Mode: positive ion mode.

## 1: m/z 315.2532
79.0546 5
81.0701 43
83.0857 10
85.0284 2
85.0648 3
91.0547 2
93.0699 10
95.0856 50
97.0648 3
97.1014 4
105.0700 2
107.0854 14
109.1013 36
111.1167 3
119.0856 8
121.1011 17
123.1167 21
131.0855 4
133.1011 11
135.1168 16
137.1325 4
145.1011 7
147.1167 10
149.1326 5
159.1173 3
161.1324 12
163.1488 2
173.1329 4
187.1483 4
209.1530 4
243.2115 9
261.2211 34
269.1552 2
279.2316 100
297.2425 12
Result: Ion C18H35O4+, likely [M+H]+ of C18H34O4; structure open. (p = 0.82). Eluted at 3.7 min.
Structure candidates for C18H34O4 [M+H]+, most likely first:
18-hydroxy-(9,10)-epoxy-octadecanoate, O=C(O)CCCCCCCC1OC1CCCCCCCCO (0.10)
not listed (0.90)
Peaks:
297.2425: C18H33O3+ (H2O lost)
279.2316: C18H31O2+ (2 H2O lost)
261.2211: C18H29O+ (3 H2O lost)
243.2115: C18H27+ (H8O4 lost)
173.1329: C13H17+
161.1324: C12H17+
149.1326: C11H17+
147.1167: C11H15+
145.1011: C11H13+
137.1325: C10H17+
135.1168: C10H15+
133.1011: C10H13+
131.0855: C10H11+
123.1167: C9H15+
119.0856: C9H11+
109.1013: C8H13+
107.0854: C8H11+
97.1014: C7H13+
95.0856: C7H11+
93.0699: C7H9+
83.0857: C6H11+
81.0701: C6H9+
79.0546: C6H7+

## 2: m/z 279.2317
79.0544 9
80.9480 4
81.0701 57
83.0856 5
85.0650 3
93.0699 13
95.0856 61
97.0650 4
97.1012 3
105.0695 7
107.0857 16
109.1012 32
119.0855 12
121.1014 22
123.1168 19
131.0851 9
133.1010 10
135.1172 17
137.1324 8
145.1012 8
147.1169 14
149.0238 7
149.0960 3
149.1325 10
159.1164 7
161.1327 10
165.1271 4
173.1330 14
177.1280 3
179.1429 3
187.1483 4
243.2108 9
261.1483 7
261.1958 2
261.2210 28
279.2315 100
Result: Ion formula C18H31O2+; adduct and structure open. Likely class: Fatty Acyls. Possibly formed in the source. (p = 1.00). Eluted at 3.7 min.
Peaks:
279.2315: precursor
261.2210: C18H29O+ (H2O lost)
243.2108: C18H27+ (2 H2O lost)
179.1429: C12H19O+
177.1280: C12H17O+
165.1271: C11H17O+
161.1327: C12H17+
149.1325: C11H17+
149.0960: C10H13O+
147.1169: C11H15+
145.1012: C11H13+
137.1324: C10H17+
135.1172: C10H15+
133.1010: C10H13+
131.0851: C10H11+
123.1168: C9H15+
119.0855: C9H11+
109.1012: C8H13+
107.0857: C8H11+
105.0695: C8H9+
97.1012: C7H13+
97.0650: C6H9O+
95.0856: C7H11+
93.0699: C7H9+
85.0650: C5H9O+
83.0856: C6H11+
81.0701: C6H9+
79.0544: C6H7+

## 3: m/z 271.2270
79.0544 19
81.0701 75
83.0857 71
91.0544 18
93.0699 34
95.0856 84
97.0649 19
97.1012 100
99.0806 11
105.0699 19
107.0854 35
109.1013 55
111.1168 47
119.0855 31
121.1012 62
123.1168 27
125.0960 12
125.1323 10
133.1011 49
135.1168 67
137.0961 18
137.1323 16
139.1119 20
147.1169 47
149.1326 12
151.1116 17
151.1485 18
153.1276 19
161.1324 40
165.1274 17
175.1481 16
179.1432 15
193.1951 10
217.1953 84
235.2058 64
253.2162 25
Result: Level 3: related to the [M+H]+ ion of 12-Hydroxy lauric acid, O=C(O)CCCCCCCCCCCO, with +C4H6 (+54.0470 Da). Formula C16H30O3, [M+H]+. The formula is firmer than the structure. Eluted at 3.9 min.
Peaks:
253.2162: C16H29O2+ (H2O lost)
235.2058: C16H27O+ (2 H2O lost)
217.1953: C16H25+ (3 H2O lost)
193.1951: C14H25+ (C2H6O3 lost)
175.1481: C13H19+ (C3H12O3 lost)
153.1276: C10H17O+
151.1485: C11H19+
149.1326: C11H17+
147.1169: C11H15+
139.1119: C9H15O+
137.1323: C10H17+
137.0961: C9H13O+
135.1168: C10H15+
133.1011: C10H13+
125.1323: C9H17+
125.0960: C8H13O+
123.1168: C9H15+
111.1168: C8H15+
109.1013: C8H13+
107.0854: C8H11+
99.0806: C6H11O+
97.1012: C7H13+
97.0649: C6H9O+
95.0856: C7H11+
93.0699: C7H9+
83.0857: C6H11+
81.0701: C6H9+
79.0544: C6H7+

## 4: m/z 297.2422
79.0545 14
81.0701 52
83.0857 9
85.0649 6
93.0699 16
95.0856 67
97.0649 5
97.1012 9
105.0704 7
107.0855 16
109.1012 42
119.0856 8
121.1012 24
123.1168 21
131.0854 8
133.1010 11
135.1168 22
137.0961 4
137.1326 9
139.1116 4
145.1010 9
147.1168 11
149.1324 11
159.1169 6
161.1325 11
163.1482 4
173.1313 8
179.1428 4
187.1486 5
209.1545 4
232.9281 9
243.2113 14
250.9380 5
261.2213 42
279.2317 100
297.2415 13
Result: Ion formula C18H33O3+; adduct and structure open. (p = 1.00). Eluted at 3.7 min.
Peaks:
297.2415: precursor
279.2317: C18H31O2+ (H2O lost)
261.2213: C18H29O+ (2 H2O lost)
243.2113: C18H27+ (3 H2O lost)
209.1545: C13H21O2+ (C5H12O lost)
179.1428: C12H19O+
161.1325: C12H17+
159.1169: C12H15+
149.1324: C11H17+
147.1168: C11H15+
145.1010: C11H13+
139.1116: C9H15O+
137.1326: C10H17+
135.1168: C10H15+
133.1010: C10H13+
131.0854: C10H11+
123.1168: C9H15+
119.0856: C9H11+
109.1012: C8H13+
107.0855: C8H11+
105.0704: C8H9+
97.1012: C7H13+
97.0649: C6H9O+
95.0856: C7H11+
93.0699: C7H9+
85.0649: C5H9O+
83.0857: C6H11+
81.0701: C6H9+
79.0545: C6H7+

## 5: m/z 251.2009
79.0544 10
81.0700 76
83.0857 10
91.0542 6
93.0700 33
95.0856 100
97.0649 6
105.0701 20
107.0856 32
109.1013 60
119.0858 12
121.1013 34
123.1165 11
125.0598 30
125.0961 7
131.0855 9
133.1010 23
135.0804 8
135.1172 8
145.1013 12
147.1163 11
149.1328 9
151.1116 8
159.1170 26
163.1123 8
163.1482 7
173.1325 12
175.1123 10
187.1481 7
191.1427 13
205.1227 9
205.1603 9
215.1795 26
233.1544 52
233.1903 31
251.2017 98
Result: Ion formula C16H27O2+; adduct and structure open. (p = 1.00). Eluted at 4.0 min.
Peaks:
251.2017: precursor
233.1903: C16H25O+ (H2O lost)
215.1795: C16H23+ (2 H2O lost)
191.1427: C13H19O+ (C3H8O lost)
187.1481: C14H19+ (C2H8O2 lost)
173.1325: C13H17+ (C3H10O2 lost)
163.1482: C12H19+ (C4H8O2 lost)
163.1123: C11H15O+ (C5H12O lost)
151.1116: C10H15O+
149.1328: C11H17+
147.1163: C11H15+
135.1172: C10H15+
135.0804: C9H11O+
133.1010: C10H13+
131.0855: C10H11+
125.0961: C8H13O+
125.0598: C7H9O2+
123.1165: C9H15+
119.0858: C9H11+
109.1013: C8H13+
107.0856: C8H11+
105.0701: C8H9+
97.0649: C6H9O+
95.0856: C7H11+
93.0700: C7H9+
91.0542: C7H7+
83.0857: C6H11+
81.0700: C6H9+
79.0544: C6H7+

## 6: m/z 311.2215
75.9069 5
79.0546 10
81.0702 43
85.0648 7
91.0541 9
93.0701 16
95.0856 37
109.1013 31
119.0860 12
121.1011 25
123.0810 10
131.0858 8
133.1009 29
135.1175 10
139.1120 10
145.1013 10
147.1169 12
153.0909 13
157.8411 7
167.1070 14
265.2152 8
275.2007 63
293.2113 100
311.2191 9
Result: Ion formula C18H31O4+; adduct and structure open. (p = 1.00). Eluted at 4.3 min.
Peaks:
311.2191: precursor
293.2113: C18H29O3+ (H2O lost)
275.2007: C18H27O2+ (2 H2O lost)
265.2152: C17H29O2+ (CH2O2 lost)
167.1070: C10H15O2+
153.0909: C9H13O2+
147.1169: C11H15+
145.1013: C11H13+
139.1120: C9H15O+
135.1175: C10H15+
133.1009: C10H13+
131.0858: C10H11+
123.0810: C8H11O+
119.0860: C9H11+
109.1013: C8H13+
95.0856: C7H11+
93.0701: C7H9+
91.0541: C7H7+
85.0648: C5H9O+
81.0702: C6H9+
79.0546: C6H7+

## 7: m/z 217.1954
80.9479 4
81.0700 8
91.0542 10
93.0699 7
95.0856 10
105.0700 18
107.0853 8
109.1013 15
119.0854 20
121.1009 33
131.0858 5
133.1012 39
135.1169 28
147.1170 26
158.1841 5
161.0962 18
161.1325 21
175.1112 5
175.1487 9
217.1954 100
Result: Ion formula C16H25+; adduct and structure open. (p = 1.00). Eluted at 3.9 min.
Peaks:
217.1954: precursor
175.1487: C13H19+ (C3H6 lost)
161.1325: C12H17+ (C4H8 lost)
147.1170: C11H15+ (C5H10 lost)
135.1169: C10H15+ (C6H10 lost)
133.1012: C10H13+ (C6H12 lost)
131.0858: C10H11+ (C6H14 lost)
119.0854: C9H11+ (C7H14 lost)
109.1013: C8H13+
107.0853: C8H11+
105.0700: C8H9+
95.0856: C7H11+
93.0699: C7H9+
91.0542: C7H7+
81.0700: C6H9+

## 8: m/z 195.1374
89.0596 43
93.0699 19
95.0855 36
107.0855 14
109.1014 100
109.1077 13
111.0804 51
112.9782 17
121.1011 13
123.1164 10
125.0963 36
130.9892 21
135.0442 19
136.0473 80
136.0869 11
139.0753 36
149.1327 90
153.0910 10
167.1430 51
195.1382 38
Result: Ion formula C12H19O2+; adduct and structure open. (p = 1.00). Eluted at 4.2 min.
Peaks:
195.1382: precursor
167.1430: C11H19O+ (CO lost)
153.0910: C9H13O2+ (C3H6 lost)
149.1327: C11H17+ (CH2O2 lost)
139.0753: C8H11O2+ (C4H8 lost)
125.0963: C8H13O+ (C4H6O lost)
123.1164: C9H15+ (C3H4O2 lost)
111.0804: C7H11O+ (C5H8O lost)
109.1014: C8H13+ (C4H6O2 lost)
107.0855: C8H11+ (C4H8O2 lost)
95.0855: C7H11+
93.0699: C7H9+

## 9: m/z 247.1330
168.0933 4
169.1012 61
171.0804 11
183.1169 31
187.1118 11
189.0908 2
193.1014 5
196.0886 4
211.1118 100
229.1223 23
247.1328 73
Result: Ion formula C15H19O3+; adduct and structure open. (p = 1.00). Eluted at 4.2 min.
Peaks:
247.1328: precursor
229.1223: C15H17O2+ (H2O lost)
211.1118: C15H15O+ (2 H2O lost)
193.1014: C15H13+ (3 H2O lost)
187.1118: C13H15O+ (C2H4O2 lost)
183.1169: C14H15+ (CH2O2 + H2O lost)
171.0804: C12H11O+ (C3H8O2 lost)
169.1012: C13H13+ (C2H6O3 lost)

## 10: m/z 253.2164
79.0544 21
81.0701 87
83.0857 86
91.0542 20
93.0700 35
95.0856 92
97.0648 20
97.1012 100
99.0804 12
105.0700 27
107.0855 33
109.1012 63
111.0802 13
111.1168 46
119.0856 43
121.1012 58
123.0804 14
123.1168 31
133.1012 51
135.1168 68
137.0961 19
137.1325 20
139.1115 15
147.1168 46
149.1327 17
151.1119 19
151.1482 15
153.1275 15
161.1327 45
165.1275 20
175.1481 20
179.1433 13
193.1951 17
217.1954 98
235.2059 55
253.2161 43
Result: Ion formula C16H29O2+; adduct and structure open. Likely class: Fatty Acyls. (p = 1.00). Eluted at 3.9 min.
Peaks:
253.2161: precursor
235.2059: C16H27O+ (H2O lost)
217.1954: C16H25+ (2 H2O lost)
193.1951: C14H25+ (C2H4O2 lost)
179.1433: C12H19O+ (C4H10O lost)
175.1481: C13H19+ (C3H10O2 lost)
165.1275: C11H17O+ (C5H12O lost)
153.1275: C10H17O+
151.1482: C11H19+
151.1119: C10H15O+
149.1327: C11H17+
139.1115: C9H15O+
137.1325: C10H17+
137.0961: C9H13O+
135.1168: C10H15+
133.1012: C10H13+
123.1168: C9H15+
123.0804: C8H11O+
119.0856: C9H11+
111.1168: C8H15+
111.0802: C7H11O+
109.1012: C8H13+
107.0855: C8H11+
105.0700: C8H9+
99.0804: C6H11O+
97.1012: C7H13+
97.0648: C6H9O+
95.0856: C7H11+
93.0700: C7H9+
91.0542: C7H7+
83.0857: C6H11+
81.0701: C6H9+
79.0544: C6H7+

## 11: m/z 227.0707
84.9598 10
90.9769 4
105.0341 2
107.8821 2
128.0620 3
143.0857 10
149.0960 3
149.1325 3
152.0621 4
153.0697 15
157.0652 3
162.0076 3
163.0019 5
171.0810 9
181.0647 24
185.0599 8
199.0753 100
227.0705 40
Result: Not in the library, but it fragments like 1-Hydroxyanthraquinone (O=C1c2ccccc2C(=O)c2c(O)cccc21) offset by +2.0157 = +H2. So [M+H]+ of C14H10O3. Suggests two more hydrogens (a reduced form). The scaffold is a hypothesis. Eluted at 4.2 min.
Peaks:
227.0705: precursor
199.0753: C13H11O2+ (CO lost)
185.0599: C12H9O2+ (C2H2O lost)
181.0647: C13H9O+ (CH2O2 lost)
171.0810: C12H11O+ (C2O2 lost)
153.0697: C12H9+ (C2H2O3 lost)
143.0857: C11H11+ (C3O3 lost)
105.0341: C7H5O+

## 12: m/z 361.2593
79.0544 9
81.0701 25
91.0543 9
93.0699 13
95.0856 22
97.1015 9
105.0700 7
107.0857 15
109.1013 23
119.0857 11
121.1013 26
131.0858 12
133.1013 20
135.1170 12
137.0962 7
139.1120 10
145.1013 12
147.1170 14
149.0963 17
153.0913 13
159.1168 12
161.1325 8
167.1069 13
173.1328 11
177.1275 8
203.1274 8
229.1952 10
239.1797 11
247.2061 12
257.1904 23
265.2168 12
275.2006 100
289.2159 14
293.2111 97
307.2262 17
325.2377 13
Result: Ion C19H37O6+, likely [M+H]+ of C19H36O6; structure open. Likely class: Fatty Acyls. (p = 0.95). Eluted at 4.3 min.
Peaks:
325.2377: C19H33O4+ (2 H2O lost)
307.2262: C19H31O3+ (3 H2O lost)
293.2111: C18H29O3+ (CH8O3 lost)
289.2159: C19H29O2+ (H8O4 lost)
275.2006: C18H27O2+ (CH10O4 lost)
265.2168: C17H29O2+ (C2H8O4 lost)
257.1904: C18H25O+
247.2061: C17H27O+
229.1952: C17H25+
203.1274: C10H19O4+
177.1275: C12H17O+
173.1328: C13H17+
167.1069: C10H15O2+
161.1325: C12H17+
159.1168: C12H15+
153.0913: C9H13O2+
149.0963: C10H13O+
147.1170: C11H15+
145.1013: C11H13+
139.1120: C9H15O+
137.0962: C9H13O+
135.1170: C10H15+
133.1013: C10H13+
131.0858: C10H11+
119.0857: C9H11+
109.1013: C8H13+
107.0857: C8H11+
105.0700: C8H9+
97.1015: C7H13+
95.0856: C7H11+
93.0699: C7H9+
91.0543: C7H7+
81.0701: C6H9+
79.0544: C6H7+

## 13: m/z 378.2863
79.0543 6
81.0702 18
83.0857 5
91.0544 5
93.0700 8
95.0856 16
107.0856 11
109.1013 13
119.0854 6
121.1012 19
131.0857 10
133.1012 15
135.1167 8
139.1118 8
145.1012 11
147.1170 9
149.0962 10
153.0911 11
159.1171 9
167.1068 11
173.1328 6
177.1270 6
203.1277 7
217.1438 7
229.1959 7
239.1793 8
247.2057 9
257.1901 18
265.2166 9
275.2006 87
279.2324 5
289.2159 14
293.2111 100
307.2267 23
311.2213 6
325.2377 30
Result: Ion C19H40NO6+, likely [M+NH4]+ of C19H36O6; structure open. Likely class: Fatty Acyls. (p = 0.98). Eluted at 4.3 min.
Peaks:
325.2377: C19H33O4+ (2 H2O + NH3 lost)
311.2213: C18H31O4+ (CH9NO2 lost)
307.2267: C19H31O3+ (H9NO3 lost)
293.2111: C18H29O3+ (CH11NO3 lost)
289.2159: C19H29O2+ (H11NO4 lost)
279.2324: C18H31O2+ (CH9NO4 lost)
275.2006: C18H27O2+
265.2166: C17H29O2+
247.2057: C17H27O+
229.1959: C17H25+
217.1438: C11H21O4+
203.1277: C10H19O4+
177.1270: C12H17O+
173.1328: C13H17+
167.1068: C10H15O2+
159.1171: C12H15+
153.0911: C9H13O2+
149.0962: C10H13O+
147.1170: C11H15+
145.1012: C11H13+
139.1118: C9H15O+
135.1167: C10H15+
133.1012: C10H13+
131.0857: C10H11+
119.0854: C9H11+
109.1013: C8H13+
107.0856: C8H11+
95.0856: C7H11+
93.0700: C7H9+
91.0544: C7H7+
83.0857: C6H11+
81.0702: C6H9+
79.0543: C6H7+

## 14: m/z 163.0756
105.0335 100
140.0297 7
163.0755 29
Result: Ion C10H11O2+, likely [M+H]+ of C10H10O2; structure open. (p = 0.91). Eluted at 3.8 min.
Structure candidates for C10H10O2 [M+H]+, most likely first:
Allyl benzoate, C=CCOC(=O)c1ccccc1 (0.26)
Benzoylacetone, CC(=O)CC(=O)c1ccccc1 (0.07)
1-(7-methoxycyclohepta-1,3,4,6-tetraen-1-yl)ethanone, COC1=CC=C=CC=C1C(C)=O (0.06)
not listed (0.61)
Peaks:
163.0755: precursor
105.0335: C7H5O+ (C3H6O lost)

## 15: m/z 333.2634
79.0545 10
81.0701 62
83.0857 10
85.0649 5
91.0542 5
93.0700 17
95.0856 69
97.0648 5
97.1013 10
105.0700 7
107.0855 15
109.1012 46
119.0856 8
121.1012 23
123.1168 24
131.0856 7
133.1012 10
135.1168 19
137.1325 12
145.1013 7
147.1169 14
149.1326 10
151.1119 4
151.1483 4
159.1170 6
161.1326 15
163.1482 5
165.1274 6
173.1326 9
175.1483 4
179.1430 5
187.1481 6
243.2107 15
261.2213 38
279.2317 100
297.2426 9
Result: Ion C18H37O5+, likely [M+H]+ of C18H36O5; structure open. Likely class: Fatty Acyls. (p = 1.00). Eluted at 3.7 min.
Peaks:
297.2426: C18H33O3+ (2 H2O lost)
279.2317: C18H31O2+ (3 H2O lost)
261.2213: C18H29O+ (H8O4 lost)
243.2107: C18H27+ (H10O5 lost)
179.1430: C12H19O+
175.1483: C13H19+
173.1326: C13H17+
165.1274: C11H17O+
163.1482: C12H19+
161.1326: C12H17+
159.1170: C12H15+
151.1483: C11H19+
151.1119: C10H15O+
149.1326: C11H17+
147.1169: C11H15+
145.1013: C11H13+
137.1325: C10H17+
135.1168: C10H15+
133.1012: C10H13+
131.0856: C10H11+
123.1168: C9H15+
119.0856: C9H11+
109.1012: C8H13+
107.0855: C8H11+
105.0700: C8H9+
97.1013: C7H13+
97.0648: C6H9O+
95.0856: C7H11+
93.0700: C7H9+
91.0542: C7H7+
85.0649: C5H9O+
83.0857: C6H11+
81.0701: C6H9+
79.0545: C6H7+

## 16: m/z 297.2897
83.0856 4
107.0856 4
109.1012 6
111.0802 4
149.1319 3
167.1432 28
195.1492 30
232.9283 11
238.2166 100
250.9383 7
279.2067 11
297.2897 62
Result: Ion formula C18H37N2O+; adduct and structure open. (p = 1.00). Eluted at 3.8 min.
Peaks:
297.2897: precursor
238.2166: C15H28NO+ (C3H9N lost)
167.1432: C11H19O+
109.1012: C8H13+
107.0856: C8H11+
83.0856: C6H11+

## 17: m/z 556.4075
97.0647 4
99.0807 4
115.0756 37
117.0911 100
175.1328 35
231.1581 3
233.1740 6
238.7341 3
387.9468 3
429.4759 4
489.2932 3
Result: Ion C27H58NO10+, likely [M+NH4]+ of C27H54O10; structure open. (p = 0.94). Eluted at 4.3 min.
Peaks:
233.1740: C12H25O4+
175.1328: C9H19O3+
117.0911: C6H13O2+
115.0756: C6H11O2+
99.0807: C6H11O+
97.0647: C6H9O+

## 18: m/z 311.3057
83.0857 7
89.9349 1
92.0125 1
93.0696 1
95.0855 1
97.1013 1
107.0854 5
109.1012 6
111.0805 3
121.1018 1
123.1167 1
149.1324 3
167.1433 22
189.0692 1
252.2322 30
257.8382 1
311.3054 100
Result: Ion formula C19H39N2O+; adduct and structure open. (p = 0.95). Eluted at 4.0 min.
Peaks:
311.3054: precursor
252.2322: C16H30NO+ (C3H9N lost)
167.1433: C11H19O+
149.1324: C11H17+
123.1167: C9H15+
111.0805: C7H11O+
109.1012: C8H13+
107.0854: C8H11+
95.0855: C7H11+
83.0857: C6H11+

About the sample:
Organisms in the study include: Pseudomonas, Bacillus, Melon
MS platform: Q Exactive
Material: soil
Treatment: Pseudomonas 1606 and 3610 together
Study: bacterized plants
Tags: Bacterized plants
